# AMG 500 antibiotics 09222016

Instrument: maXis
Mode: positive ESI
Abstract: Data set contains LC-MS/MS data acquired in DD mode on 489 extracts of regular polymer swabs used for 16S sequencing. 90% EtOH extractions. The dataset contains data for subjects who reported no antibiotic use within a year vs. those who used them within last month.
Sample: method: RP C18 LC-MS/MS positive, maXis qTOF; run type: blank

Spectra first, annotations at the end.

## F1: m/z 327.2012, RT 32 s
strong (>30%): 89.059 [C4H9O2+] 133.086 [C6H13O3+] 177.112 [C8H17O4+] 327.201 [precursor]
medium (5-30%): 107.069 [C4H11O3+] 283.174 [C12H27O7+ (loss of C2H4O)]
weak (<5%): 87.042 90.062 131.071 134.090 195.124 221.139 239.148 [C10H23O6+ (loss of C4H8O2)]
## F2: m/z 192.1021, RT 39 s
strong (>30%): 192.102 [precursor]
medium (5-30%): 150.091 [C9H12NO+ (loss of C2H2O)]
weak (<5%): 101.021 108.082 [C7H10N+ (loss of C4H4O2)] 115.964 123.965 133.965 134.059 [C8H8NO+ (loss of C3H6O)] 148.074 149.083 [C9H11NO+•] 151.096 160.054 169.966 175.100 180.959 181.077 185.997 189.045
## F3: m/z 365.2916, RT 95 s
strong (>30%): 156.139 [C9H18NO+] 183.149 [C10H19N2O+]
medium (5-30%): 100.076 [C5H10NO+] 149.021 157.142 184.153
weak (<5%): 83.020 127.111 152.998 231.999 254.204 265.042 278.120 285.253 293.694 308.846 311.940 359.895

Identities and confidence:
F1 (327.2012): Composition C14H31O8+; not identified further.
F2 (192.1021): Composition C11H14NO2+; not identified further.
F3 (365.2916): Composition C20H37N4O2+; not identified further.
